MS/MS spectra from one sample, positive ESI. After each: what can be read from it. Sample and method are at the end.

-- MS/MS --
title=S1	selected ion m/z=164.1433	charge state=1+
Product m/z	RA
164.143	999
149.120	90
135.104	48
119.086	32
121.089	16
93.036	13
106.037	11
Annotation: C11H18N+; most likely C11H17N as [M+H]+. No structure assigned. RT 11.4 min. Energy setting: 40.
Peak formulas, by exact mass: 119.086: C9H11+ (loss of C2H7N) | 121.089: C8H11N+• | 135.104: C9H13N+• | 149.120: C10H15N+• | 164.143: C11H18N+ (precursor)

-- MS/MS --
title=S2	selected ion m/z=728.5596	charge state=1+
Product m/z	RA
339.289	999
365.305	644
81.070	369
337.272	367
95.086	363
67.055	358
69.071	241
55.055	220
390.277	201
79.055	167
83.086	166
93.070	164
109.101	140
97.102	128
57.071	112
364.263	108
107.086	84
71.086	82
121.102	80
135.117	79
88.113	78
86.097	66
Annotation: Composition C41H79NO7P+; not identified further. Class: Glycerophospholipids. RT 11.4 min. Energy setting: 40.
Peak formulas, by exact mass: 55.055: C4H7+ | 57.071: C4H9+ | 67.055: C5H7+ | 69.071: C5H9+ | 71.086: C5H11+ | 79.055: C6H7+ | 81.070: C6H9+ | 83.086: C6H11+ | 86.097: C5H12N+ | 88.113: C5H14N+ | 93.070: C7H9+ | 95.086: C7H11+ | 97.102: C7H13+ | 107.086: C8H11+ | 109.101: C8H13+ | 121.102: C9H13+ | 135.117: C10H15+ | 339.289: C21H39O3+ | 365.305: C23H41O3+ | 390.277: C20H41NO4P+

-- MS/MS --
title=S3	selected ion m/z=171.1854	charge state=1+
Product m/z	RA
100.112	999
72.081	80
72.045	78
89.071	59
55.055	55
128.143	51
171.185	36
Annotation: C10H23N2+; most likely C10H22N2 as [M+H]+. No structure assigned. RT 11.4 min. Energy setting: 40.
Peak formulas, by exact mass: 55.055: C4H7+ | 72.081: C4H10N+ (loss of C6H13N) | 100.112: C6H14N+ (loss of C4H9N) | 128.143: C8H18N+ (loss of C2H5N) | 171.185: C10H23N2+ (precursor)

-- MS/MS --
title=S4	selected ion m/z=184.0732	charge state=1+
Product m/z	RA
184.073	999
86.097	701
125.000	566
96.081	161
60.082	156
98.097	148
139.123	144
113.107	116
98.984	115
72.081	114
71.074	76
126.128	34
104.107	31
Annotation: Composition C5H15NO4P+; not identified further. Class: Organonitrogen compounds. RT 11.4 min. Energy setting: 40.
Peak formulas, by exact mass: 60.082: C3H10N+ | 72.081: C4H10N+ | 86.097: C5H12N+ (loss of H3PO4) | 98.984: H4O4P+ (loss of C5H11N) | 104.107: C5H14NO+ (loss of HPO3) | 125.000: C2H6O4P+ (loss of C3H9N) | 184.073: C5H15NO4P+ (precursor)

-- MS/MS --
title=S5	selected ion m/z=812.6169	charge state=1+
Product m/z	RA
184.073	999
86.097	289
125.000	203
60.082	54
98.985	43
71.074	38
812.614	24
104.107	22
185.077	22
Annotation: Level 3: PC 38:3 | C46H86NO8P | [M+H]+. RT 11.4 min. Energy setting: 40.
Peak formulas, by exact mass: 60.082: C3H10N+ | 86.097: C5H12N+ | 98.985: H4O4P+ | 125.000: C2H6O4P+ | 184.073: C5H15NO4P+ | 812.614: C46H87NO8P+ (precursor)

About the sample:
Sample origin: Mus musculus
Mass spectrometer: Thermo Q Exactive Plus Orbitrap
Method: positive ion mode, reversed phase C18
Material: heart
Time: 2 weeks post-surgery
Genotype: Fgf21 floxed control (wild type)
Treatment: transverse aortic constriction
This injection: surgery: TAC
Data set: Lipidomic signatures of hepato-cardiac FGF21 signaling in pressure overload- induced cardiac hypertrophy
